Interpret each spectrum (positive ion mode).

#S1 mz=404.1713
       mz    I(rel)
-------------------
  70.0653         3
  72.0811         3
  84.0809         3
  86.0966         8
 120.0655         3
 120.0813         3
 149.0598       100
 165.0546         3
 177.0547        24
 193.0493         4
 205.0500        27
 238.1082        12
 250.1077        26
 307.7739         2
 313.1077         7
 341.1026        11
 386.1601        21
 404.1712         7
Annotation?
Composition C21H26NO7+; not identified further. Retention time: 170 s.
Peaks: 86.0966 = C5H12N+; 149.0598 = C9H9O2+; 177.0547 = C10H9O3+; 193.0493 = C10H9O4+; 205.0500 = C11H9O4+ loss of C10H17NO3; 238.1082 = C12H16NO4+ loss of C9H10O3; 250.1077 = C13H16NO4+ loss of C8H10O3; 313.1077 = C18H17O5+ loss of C3H9NO2; 341.1026 = C19H17O6+ loss of C2H9NO; 386.1601 = C21H24NO6+ loss of H2O; 404.1712 = precursor

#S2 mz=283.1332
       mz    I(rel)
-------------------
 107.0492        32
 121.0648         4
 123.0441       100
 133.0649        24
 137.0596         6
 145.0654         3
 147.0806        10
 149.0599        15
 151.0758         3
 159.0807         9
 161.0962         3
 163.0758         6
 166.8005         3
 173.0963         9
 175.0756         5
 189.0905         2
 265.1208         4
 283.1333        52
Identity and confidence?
Composition C18H19O3+; not identified further. Retention time: 171 s.
Peaks: 107.0492 = C7H7O+ loss of C11H12O2; 121.0648 = C8H9O+ loss of C10H10O2; 123.0441 = C7H7O2+ loss of C11H12O; 133.0649 = C9H9O+ loss of C9H10O2; 137.0596 = C8H9O2+ loss of C10H10O; 147.0806 = C10H11O+ loss of C8H8O2; 149.0599 = C9H9O2+ loss of C9H10O; 159.0807 = C11H11O+ loss of C7H8O2; 163.0758 = C10H11O2+ loss of C8H8O; 173.0963 = C12H13O+ loss of C6H6O2; 175.0756 = C11H11O2+ loss of C7H8O; 283.1333 = precursor

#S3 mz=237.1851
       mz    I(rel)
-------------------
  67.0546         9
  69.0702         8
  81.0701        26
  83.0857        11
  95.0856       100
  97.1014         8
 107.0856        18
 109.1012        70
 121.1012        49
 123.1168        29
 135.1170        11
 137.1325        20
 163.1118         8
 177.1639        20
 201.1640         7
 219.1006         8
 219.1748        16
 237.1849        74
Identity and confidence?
Composition C15H25O2+; not identified further. Retention time: 174 s.
Peaks: 67.0546 = C5H7+ loss of C10H18O2; 69.0702 = C5H9+ loss of C10H16O2; 81.0701 = C6H9+ loss of C9H16O2; 83.0857 = C6H11+ loss of C9H14O2; 95.0856 = C7H11+ loss of C8H14O2; 97.1014 = C7H13+ loss of C8H12O2; 107.0856 = C8H11+ loss of C7H14O2; 109.1012 = C8H13+ loss of C7H12O2; 121.1012 = C9H13+ loss of C6H12O2; 123.1168 = C9H15+ loss of C6H10O2; 135.1170 = C10H15+ loss of C5H10O2; 137.1325 = C10H17+ loss of C5H8O2; 163.1118 = C11H15O+ loss of C4H10O; 177.1639 = C13H21+ loss of C2H4O2; 201.1640 = C15H21+ loss of 2 H2O; 219.1748 = C15H23O+ loss of H2O; 237.1849 = precursor

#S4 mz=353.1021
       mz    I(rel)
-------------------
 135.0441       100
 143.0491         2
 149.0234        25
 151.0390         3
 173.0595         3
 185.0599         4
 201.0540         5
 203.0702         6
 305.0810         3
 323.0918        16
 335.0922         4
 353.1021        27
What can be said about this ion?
Composition C20H17O6+; not identified further. Retention time: 175 s.
Peaks: 135.0441 = C8H7O2+; 149.0234 = C8H5O3+; 185.0599 = C12H9O2+ loss of C8H8O4; 201.0540 = C12H9O3+ loss of C8H8O3; 203.0702 = C12H11O3+ loss of C8H6O3; 323.0918 = C19H15O5+ loss of CH2O; 335.0922 = C20H15O5+ loss of H2O; 353.1021 = precursor
Ranked candidates for C20H18O7 [M+H-H2O]+: Sesaminone, O=C(c1ccc2c(c1)OCO2)C1COC(c2ccc3c(c2)OCO3)C1CO, p=11%; paulownin, OC12COC(c3ccc4c(c3)OCO4)C1COC2c1ccc2c(c1)OCO2, p=9%; 4-Hydroxysesamin, OC1OC(c2ccc3c(c2)OCO3)C2COC(c3ccc4c(c3)OCO4)C12, p=8%; OC1(c2ccc3c(c2)OCO3)OCC2C(c3ccc4c(c3)OCO4)OCC21 (in silico), p=4%; none of these, p=68%

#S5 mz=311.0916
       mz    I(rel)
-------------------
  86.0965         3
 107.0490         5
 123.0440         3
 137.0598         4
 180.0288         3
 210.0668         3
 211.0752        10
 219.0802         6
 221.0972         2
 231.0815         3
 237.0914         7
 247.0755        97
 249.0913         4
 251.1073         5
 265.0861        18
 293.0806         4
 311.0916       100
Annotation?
C18H15O5+; most likely C18H14O5 as [M+H]+. No structure assigned. Retention time: 175 s.
Peaks: 107.0490 = C7H7O+; 137.0598 = C8H9O2+ loss of C10H6O3; 211.0752 = C14H11O2+ loss of C4H4O3; 219.0802 = C16H11O+ loss of C2H4O4; 237.0914 = C16H13O2+ loss of C2H2O3; 247.0755 = C17H11O2+ loss of CH2O2 + H2O; 265.0861 = C17H13O3+ loss of CH2O2; 293.0806 = C18H13O4+ loss of H2O; 311.0916 = precursor

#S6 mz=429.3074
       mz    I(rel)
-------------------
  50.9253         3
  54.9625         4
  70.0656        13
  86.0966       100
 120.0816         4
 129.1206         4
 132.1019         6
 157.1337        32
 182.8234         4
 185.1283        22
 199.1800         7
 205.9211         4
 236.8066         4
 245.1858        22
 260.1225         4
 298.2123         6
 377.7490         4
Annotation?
C21H41N4O5+; most likely C21H40N4O5 as [M+H]+. No structure assigned. Likely class: Polypeptides. Retention time: 179 s.
Peaks: 70.0656 = C4H8N+; 86.0966 = C5H12N+; 120.0816 = C8H10N+; 132.1019 = C6H14NO2+; 157.1337 = C8H17N2O+; 185.1283 = C9H17N2O2+; 199.1800 = C11H23N2O+; 245.1858 = C12H25N2O3+ loss of C9H16N2O2; 298.2123 = C15H28N3O3+ loss of C6H13NO2

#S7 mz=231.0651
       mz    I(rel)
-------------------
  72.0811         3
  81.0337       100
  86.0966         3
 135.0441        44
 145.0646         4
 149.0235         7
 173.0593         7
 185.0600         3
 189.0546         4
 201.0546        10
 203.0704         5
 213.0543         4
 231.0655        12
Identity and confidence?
Composition C13H11O4+; not identified further. Retention time: 180 s.
Peaks: 81.0337 = C5H5O+ loss of C8H6O3; 135.0441 = C8H7O2+ loss of C5H4O2; 149.0235 = C8H5O3+ loss of C5H6O; 173.0593 = C11H9O2+ loss of C2H2O2; 201.0546 = C12H9O3+ loss of CH2O; 203.0704 = C12H11O3+ loss of CO; 213.0543 = C13H9O3+ loss of H2O; 231.0655 = precursor

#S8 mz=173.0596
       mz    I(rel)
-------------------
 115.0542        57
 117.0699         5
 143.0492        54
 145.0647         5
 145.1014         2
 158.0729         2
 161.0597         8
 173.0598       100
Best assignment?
Composition C11H9O2+; not identified further. Retention time: 180 s.
Peaks: 115.0542 = C9H7+ loss of C2H2O2; 117.0699 = C9H9+ loss of C2O2; 143.0492 = C10H7O+ loss of CH2O; 145.0647 = C10H9O+ loss of CO; 173.0598 = precursor

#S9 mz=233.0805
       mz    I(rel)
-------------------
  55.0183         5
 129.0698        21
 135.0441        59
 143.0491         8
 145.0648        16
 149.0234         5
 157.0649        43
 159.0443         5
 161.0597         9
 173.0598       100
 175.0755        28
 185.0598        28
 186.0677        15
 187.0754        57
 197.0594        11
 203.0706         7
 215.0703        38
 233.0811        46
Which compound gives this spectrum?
Composition C13H13O4+; not identified further. Likely class: Benzodioxoles. Retention time: 181 s.
Peaks: 55.0183 = C3H3O+ loss of C10H10O3; 129.0698 = C10H9+ loss of C3H4O4; 135.0441 = C8H7O2+ loss of C5H6O2; 143.0491 = C10H7O+ loss of C3H6O3; 145.0648 = C10H9O+ loss of C3H4O3; 149.0234 = C8H5O3+ loss of C5H8O; 157.0649 = C11H9O+ loss of C2H4O3; 159.0443 = C10H7O2+ loss of C3H6O2; 161.0597 = C10H9O2+ loss of C3H4O2; 173.0598 = C11H9O2+ loss of C2H4O2; 175.0755 = C11H11O2+ loss of C2H2O2; 185.0598 = C12H9O2+ loss of CH4O2; 186.0677 = C12H10O2+•; 187.0754 = C12H11O2+ loss of CH2O2; 197.0594 = C13H9O2+ loss of 2 H2O; 203.0706 = C12H11O3+ loss of CH2O; 215.0703 = C13H11O3+ loss of H2O; 233.0811 = precursor
Ranked candidates for C13H12O4 [M+H]+: 5-(1,3-benzodioxol-5-yl)-3-methylpenta-2,4-dienoic acid, CC(C=Cc1ccc2c(c1)OCO2)=CC(=O)O, p=15%; O=C1CCC(C=Cc2ccc3c(c2)OCO3)O1 (in silico), p=7%; O=C1CC2Cc3cc4c(cc3CC2O1)OCO4, p=5%; none of these, p=73%

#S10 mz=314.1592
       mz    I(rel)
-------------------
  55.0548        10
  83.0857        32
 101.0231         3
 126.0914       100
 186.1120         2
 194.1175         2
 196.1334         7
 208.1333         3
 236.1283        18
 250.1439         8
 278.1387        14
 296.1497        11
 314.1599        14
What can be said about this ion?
Composition C15H24NO6+; not identified further. Likely class: Carboxylic acids and derivatives. Retention time: 182 s.
Peaks: 55.0548 = C4H7+; 83.0857 = C6H11+; 126.0914 = C7H12NO+ loss of C8H12O5; 196.1334 = C11H18NO2+ loss of C4H6O4; 236.1283 = C13H18NO3+ loss of C2H6O3; 250.1439 = C14H20NO3+ loss of CH2O2 + H2O; 278.1387 = C15H20NO4+ loss of 2 H2O; 296.1497 = C15H22NO5+ loss of H2O; 314.1599 = precursor

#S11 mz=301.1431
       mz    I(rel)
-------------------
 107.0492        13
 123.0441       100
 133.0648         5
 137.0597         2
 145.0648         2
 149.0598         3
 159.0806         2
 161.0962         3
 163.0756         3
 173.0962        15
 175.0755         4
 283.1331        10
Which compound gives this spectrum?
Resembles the [M+H-H2O]+ spectrum of Enterodiol (OCC(Cc1cccc(O)c1)C(CO)Cc1cccc(O)c1, m/z 285.1485); the precursor differs by +O. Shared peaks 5, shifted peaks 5. That gives C18H21O4+. Suggests an extra oxygen (hydroxylated or oxidized form). The link is tentative. Retention time: 182 s.
Peaks: 107.0492 = C7H7O+ loss of C11H14O3; 123.0441 = C7H7O2+ loss of C11H14O2; 133.0648 = C9H9O+ loss of C9H12O3; 137.0597 = C8H9O2+ loss of C10H12O2; 145.0648 = C10H9O+ loss of C8H12O3; 149.0598 = C9H9O2+ loss of C9H12O2; 159.0806 = C11H11O+ loss of C7H10O3; 161.0962 = C11H13O+ loss of C7H8O3; 163.0756 = C10H11O2+ loss of C8H10O2; 173.0962 = C12H13O+ loss of C6H8O3; 175.0755 = C11H11O2+ loss of C7H10O2; 283.1331 = C18H19O3+ loss of H2O

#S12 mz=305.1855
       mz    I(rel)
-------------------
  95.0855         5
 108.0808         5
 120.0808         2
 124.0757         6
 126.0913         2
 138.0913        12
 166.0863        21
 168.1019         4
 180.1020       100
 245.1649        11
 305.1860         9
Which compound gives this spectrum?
Composition C17H25N2O3+; not identified further. Retention time: 183 s.
Peaks: 95.0855 = C7H11+; 108.0808 = C7H10N+ loss of C10H15NO3; 124.0757 = C7H10NO+ loss of C10H15NO2; 138.0913 = C8H12NO+ loss of C9H13NO2; 166.0863 = C9H12NO2+ loss of C8H13NO; 180.1020 = C10H14NO2+ loss of C7H11NO; 245.1649 = C15H21N2O+ loss of C2H4O2; 305.1860 = precursor

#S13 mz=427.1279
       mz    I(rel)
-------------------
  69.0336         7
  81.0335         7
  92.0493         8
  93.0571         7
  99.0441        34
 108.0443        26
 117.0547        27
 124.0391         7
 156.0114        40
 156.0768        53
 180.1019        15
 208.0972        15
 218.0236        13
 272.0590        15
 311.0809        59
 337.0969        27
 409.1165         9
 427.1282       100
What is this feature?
C17H23N4O7S+; most likely C17H22N4O7S as [M+H]+. No structure assigned. Likely class: Benzene and substituted derivatives. Retention time: 183 s.
Peaks: 69.0336 = C4H5O+; 81.0335 = C5H5O+; 92.0493 = C6H6N+; 93.0571 = C6H7N+•; 99.0441 = C5H7O2+; 108.0443 = C6H6NO+; 117.0547 = C5H9O3+; 124.0391 = C6H6NO2+; 156.0114 = C6H6NO2S+; 156.0768 = C6H10N3O2+; 180.1019 = C10H14NO2+; 208.0972 = C11H14NO3+; 272.0590 = C11H14NO5S+ loss of C6H9N3O2; 311.0809 = C12H15N4O4S+ loss of C5H8O3; 337.0969 = C14H17N4O4S+ loss of C3H6O3; 409.1165 = C17H21N4O6S+ loss of H2O; 427.1282 = precursor
Ranked candidates for C17H22N4O7S [M+H]+: COc1cc(NS(=O)(=O)c2ccc(NC3CC(O)C(CO)O3)cc2)nc(OC)n1 (in silico), p=12%; none of these, p=88%

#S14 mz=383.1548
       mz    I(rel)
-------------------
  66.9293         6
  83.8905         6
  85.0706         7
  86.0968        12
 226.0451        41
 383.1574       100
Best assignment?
No confident match or formula. Retention time: 185 s.

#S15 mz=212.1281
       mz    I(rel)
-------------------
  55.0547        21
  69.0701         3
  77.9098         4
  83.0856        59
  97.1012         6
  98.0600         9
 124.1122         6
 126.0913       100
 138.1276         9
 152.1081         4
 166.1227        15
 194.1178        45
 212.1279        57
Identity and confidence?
C11H18NO3+; most likely C11H17NO3 as [M+H]+. No structure assigned. Retention time: 185 s.
Peaks: 55.0547 = C4H7+ loss of C7H11NO3; 83.0856 = C6H11+ loss of C5H7NO3; 97.1012 = C7H13+ loss of C4H5NO3; 98.0600 = C5H8NO+ loss of C6H10O2; 124.1122 = C8H14N+ loss of C3H4O3; 126.0913 = C7H12NO+ loss of C4H6O2; 138.1276 = C9H16N+ loss of C2H2O3; 166.1227 = C10H16NO+ loss of CH2O2; 194.1178 = C11H16NO2+ loss of H2O; 212.1279 = precursor

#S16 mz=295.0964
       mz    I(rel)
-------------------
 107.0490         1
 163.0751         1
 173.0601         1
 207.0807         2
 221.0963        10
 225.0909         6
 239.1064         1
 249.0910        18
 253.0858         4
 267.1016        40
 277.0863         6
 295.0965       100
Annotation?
Composition C18H15O4+; not identified further. Retention time: 185 s.
Peaks: 207.0807 = C15H11O+ loss of C3H4O3; 221.0963 = C16H13O+ loss of C2H2O3; 225.0909 = C15H13O2+ loss of C3H2O2; 249.0910 = C17H13O2+ loss of CH2O2; 253.0858 = C16H13O3+ loss of C2H2O; 267.1016 = C17H15O3+ loss of CO; 277.0863 = C18H13O3+ loss of H2O; 295.0965 = precursor

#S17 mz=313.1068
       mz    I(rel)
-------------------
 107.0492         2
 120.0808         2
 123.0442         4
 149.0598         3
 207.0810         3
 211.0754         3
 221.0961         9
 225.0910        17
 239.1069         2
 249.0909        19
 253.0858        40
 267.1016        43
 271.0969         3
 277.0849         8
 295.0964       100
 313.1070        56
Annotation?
C18H17O5+; most likely C18H16O5 as [M+H]+. No structure assigned. Retention time: 186 s.
Peaks: 221.0961 = C16H13O+ loss of C2H4O4; 225.0910 = C15H13O2+ loss of C3H4O3; 249.0909 = C17H13O2+ loss of CH2O2 + H2O; 253.0858 = C16H13O3+ loss of C2H4O2; 267.1016 = C17H15O3+ loss of CH2O2; 277.0849 = C18H13O3+ loss of 2 H2O; 295.0964 = C18H15O4+ loss of H2O; 313.1070 = precursor

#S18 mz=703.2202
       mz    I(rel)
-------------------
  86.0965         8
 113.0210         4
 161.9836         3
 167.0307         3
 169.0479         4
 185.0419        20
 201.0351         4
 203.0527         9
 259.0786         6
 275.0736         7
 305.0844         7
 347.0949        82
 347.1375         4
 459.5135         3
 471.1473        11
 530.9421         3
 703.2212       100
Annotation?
Unassigned. Retention time: 189 s.

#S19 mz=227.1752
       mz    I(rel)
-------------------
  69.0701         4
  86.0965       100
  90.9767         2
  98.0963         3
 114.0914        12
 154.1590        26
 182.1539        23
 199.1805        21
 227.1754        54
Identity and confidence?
Composition C12H23N2O2+; not identified further. Likely class: Carboxylic acids and derivatives. Retention time: 189 s.
Peaks: 86.0965 = C5H12N+ loss of C7H11NO2; 114.0914 = C6H12NO+ loss of C6H11NO; 154.1590 = C10H20N+ loss of C2H3NO2; 182.1539 = C11H20NO+ loss of CH3NO; 199.1805 = C11H23N2O+ loss of CO; 227.1754 = precursor

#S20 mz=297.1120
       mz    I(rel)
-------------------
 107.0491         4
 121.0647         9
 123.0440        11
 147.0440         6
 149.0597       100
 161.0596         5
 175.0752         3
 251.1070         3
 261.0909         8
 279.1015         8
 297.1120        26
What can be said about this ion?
Composition C18H17O4+; not identified further. Retention time: 190 s.
Peaks: 107.0491 = C7H7O+ loss of C11H10O3; 121.0647 = C8H9O+ loss of C10H8O3; 123.0440 = C7H7O2+ loss of C11H10O2; 147.0440 = C9H7O2+ loss of C9H10O2; 149.0597 = C9H9O2+ loss of C9H8O2; 161.0596 = C10H9O2+ loss of C8H8O2; 261.0909 = C18H13O2+ loss of 2 H2O; 279.1015 = C18H15O3+ loss of H2O; 297.1120 = precursor

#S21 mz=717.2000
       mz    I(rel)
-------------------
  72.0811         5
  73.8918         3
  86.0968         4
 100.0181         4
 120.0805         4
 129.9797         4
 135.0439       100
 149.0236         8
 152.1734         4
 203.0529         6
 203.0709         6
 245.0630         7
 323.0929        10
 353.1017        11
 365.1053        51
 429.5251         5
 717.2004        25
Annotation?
No confident match or formula. Retention time: 191 s.

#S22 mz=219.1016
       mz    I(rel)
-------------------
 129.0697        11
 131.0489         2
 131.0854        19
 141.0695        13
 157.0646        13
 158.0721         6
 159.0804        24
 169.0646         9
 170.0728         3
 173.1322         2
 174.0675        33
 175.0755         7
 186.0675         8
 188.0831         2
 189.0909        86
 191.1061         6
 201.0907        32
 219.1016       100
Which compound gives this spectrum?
Composition C13H15O3+; not identified further. Retention time: 191 s.
Peaks: 129.0697 = C10H9+ loss of C3H6O3; 131.0854 = C10H11+ loss of C3H4O3; 141.0695 = C11H9+ loss of C2H6O3; 157.0646 = C11H9O+ loss of C2H6O2; 159.0804 = C11H11O+ loss of C2H4O2; 169.0646 = C12H9O+ loss of CH6O2; 174.0675 = C11H10O2+•; 175.0755 = C11H11O2+ loss of C2H4O; 189.0909 = C12H13O2+ loss of CH2O; 191.1061 = C12H15O2+ loss of CO; 201.0907 = C13H13O2+ loss of H2O; 219.1016 = precursor

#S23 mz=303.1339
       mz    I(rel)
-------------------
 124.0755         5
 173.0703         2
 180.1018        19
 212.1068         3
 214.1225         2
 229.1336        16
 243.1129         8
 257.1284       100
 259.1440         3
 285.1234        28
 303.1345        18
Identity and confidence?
C16H19N2O4+; most likely C16H18N2O4 as [M+H]+. No structure assigned. Retention time: 192 s.
Peaks: 124.0755 = C7H10NO+ loss of C9H9NO3; 180.1018 = C10H14NO2+ loss of C6H5NO2; 229.1336 = C14H17N2O+ loss of C2H2O3; 243.1129 = C14H15N2O2+ loss of C2H4O2; 257.1284 = C15H17N2O2+ loss of CH2O2; 285.1234 = C16H17N2O3+ loss of H2O; 303.1345 = precursor
Ranked candidates for C16H18N2O4 [M+H]+: C=CC1=C(C)C(=CC2=C(C)C(CCC(=O)O)C(=O)N2)NC1=O, p=17%; none of these, p=83%

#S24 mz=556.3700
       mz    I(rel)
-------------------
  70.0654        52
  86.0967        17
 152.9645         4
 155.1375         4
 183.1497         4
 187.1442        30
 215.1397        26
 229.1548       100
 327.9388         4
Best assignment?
C27H50N5O7+; most likely C27H49N5O7 as [M+H]+. No structure assigned. Likely class: Polypeptides. Retention time: 193 s.
Peaks: 70.0654 = C4H8N+; 86.0967 = C5H12N+; 187.1442 = C9H19N2O2+; 215.1397 = C10H19N2O3+; 229.1548 = C11H21N2O3+

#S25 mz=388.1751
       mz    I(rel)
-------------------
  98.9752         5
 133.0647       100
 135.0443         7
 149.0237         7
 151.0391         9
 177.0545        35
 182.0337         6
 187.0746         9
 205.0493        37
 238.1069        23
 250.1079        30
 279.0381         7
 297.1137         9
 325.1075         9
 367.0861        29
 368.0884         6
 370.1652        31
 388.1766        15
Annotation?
Ion formula probably C21H26NO6+. Retention time: 193 s.
Peaks: 133.0647 = C9H9O+; 135.0443 = C8H7O2+; 149.0237 = C8H5O3+; 151.0391 = C8H7O3+; 177.0545 = C10H9O3+; 187.0746 = C12H11O2+; 205.0493 = C11H9O4+ loss of C10H17NO2; 238.1069 = C12H16NO4+ loss of C9H10O2; 250.1079 = C13H16NO4+ loss of C8H10O2; 325.1075 = C19H17O5+ loss of C2H9NO; 370.1652 = C21H24NO5+ loss of H2O; 388.1766 = precursor

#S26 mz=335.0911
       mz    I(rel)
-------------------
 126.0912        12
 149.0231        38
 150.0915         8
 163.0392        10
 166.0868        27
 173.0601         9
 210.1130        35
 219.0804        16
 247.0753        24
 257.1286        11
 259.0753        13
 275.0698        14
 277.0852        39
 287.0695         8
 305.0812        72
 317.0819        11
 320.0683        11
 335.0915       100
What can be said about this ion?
Composition C20H15O5+; not identified further. Retention time: 194 s.
Peaks: 149.0231 = C8H5O3+ loss of C12H10O2; 163.0392 = C9H7O3+ loss of C11H8O2; 173.0601 = C11H9O2+ loss of C9H6O3; 219.0804 = C16H11O+ loss of C4H4O4; 247.0753 = C17H11O2+ loss of C3H4O3; 259.0753 = C18H11O2+ loss of C2H4O3; 275.0698 = C18H11O3+ loss of C2H4O2; 277.0852 = C18H13O3+ loss of C2H2O2; 287.0695 = C19H11O3+ loss of CH4O2; 305.0812 = C19H13O4+ loss of CH2O; 317.0819 = C20H13O4+ loss of H2O; 320.0683 = C19H12O5+•; 335.0915 = precursor
Ranked candidates: 4-Hydroxysesamin, OC1OC(c2ccc3c(c2)OCO3)C2COC(c3ccc4c(c3)OCO4)C12 as [M+H-2H2O]+, p=26%; c1cc2c(cc1C1OCC3=C1COC3c1ccc3c(c1)OCO3)OCO2 as [M+H-H2O]+, p=6%; OC1OCC(=Cc2ccc3c(c2)OCO3)C1=Cc1ccc2c(c1)OCO2 as [M+H-H2O]+ (in silico), p=4%; none of these, p=64%

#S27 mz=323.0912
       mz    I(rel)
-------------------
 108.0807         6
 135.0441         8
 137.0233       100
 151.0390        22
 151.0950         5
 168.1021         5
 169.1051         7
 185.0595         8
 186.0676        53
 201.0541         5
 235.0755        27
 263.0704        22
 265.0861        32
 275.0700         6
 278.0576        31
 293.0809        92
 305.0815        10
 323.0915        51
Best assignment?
Composition C19H15O5+; not identified further. Retention time: 196 s.
Peaks: 135.0441 = C8H7O2+ loss of C11H8O3; 137.0233 = C7H5O3+ loss of C12H10O2; 151.0390 = C8H7O3+ loss of C11H8O2; 185.0595 = C12H9O2+ loss of C7H6O3; 186.0676 = C12H10O2+•; 201.0541 = C12H9O3+ loss of C7H6O2; 235.0755 = C16H11O2+ loss of C3H4O3; 263.0704 = C17H11O3+ loss of C2H4O2; 265.0861 = C17H13O3+ loss of C2H2O2; 275.0700 = C18H11O3+ loss of CH4O2; 278.0576 = C17H10O4+•; 293.0809 = C18H13O4+ loss of CH2O; 305.0815 = C19H13O4+ loss of H2O; 323.0915 = precursor

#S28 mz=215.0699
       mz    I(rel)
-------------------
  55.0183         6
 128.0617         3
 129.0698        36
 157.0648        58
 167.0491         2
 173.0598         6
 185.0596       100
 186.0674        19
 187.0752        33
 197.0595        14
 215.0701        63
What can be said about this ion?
Composition C13H11O3+; not identified further. Retention time: 197 s.
Peaks: 55.0183 = C3H3O+ loss of C10H8O2; 129.0698 = C10H9+ loss of C3H2O3; 157.0648 = C11H9O+ loss of C2H2O2; 173.0598 = C11H9O2+ loss of C2H2O; 185.0596 = C12H9O2+ loss of CH2O; 186.0674 = C12H10O2+•; 187.0752 = C12H11O2+ loss of CO; 197.0595 = C13H9O2+ loss of H2O; 215.0701 = precursor

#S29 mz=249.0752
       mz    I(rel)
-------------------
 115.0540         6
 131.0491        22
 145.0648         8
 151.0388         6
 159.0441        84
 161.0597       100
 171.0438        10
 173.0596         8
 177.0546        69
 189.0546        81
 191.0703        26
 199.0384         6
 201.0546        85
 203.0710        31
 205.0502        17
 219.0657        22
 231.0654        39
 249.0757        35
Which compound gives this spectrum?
Composition C13H13O5+; not identified further. Retention time: 198 s.
Peaks: 115.0540 = C9H7+ loss of C4H6O5; 131.0491 = C9H7O+ loss of C4H6O4; 145.0648 = C10H9O+ loss of C3H4O4; 151.0388 = C8H7O3+ loss of C5H6O2; 159.0441 = C10H7O2+ loss of C3H6O3; 161.0597 = C10H9O2+ loss of C3H4O3; 171.0438 = C11H7O2+ loss of C2H6O3; 173.0596 = C11H9O2+ loss of C2H4O3; 177.0546 = C10H9O3+ loss of C3H4O2; 189.0546 = C11H9O3+ loss of C2H4O2; 191.0703 = C11H11O3+ loss of C2H2O2; 199.0384 = C12H7O3+ loss of CH6O2; 201.0546 = C12H9O3+ loss of CH4O2; 203.0710 = C12H11O3+ loss of CH2O2; 205.0502 = C11H9O4+ loss of C2H4O; 219.0657 = C12H11O4+ loss of CH2O; 231.0654 = C13H11O4+ loss of H2O; 249.0757 = precursor

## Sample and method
Source: Homo sapiens
MS platform: Q Exactive
Material: feces
Clinical group: rheumatoid arthritis
Time: day 0 of diet
Treatment: Rox diet
Title: Pilot Data - Human Rheumatoid arthritis
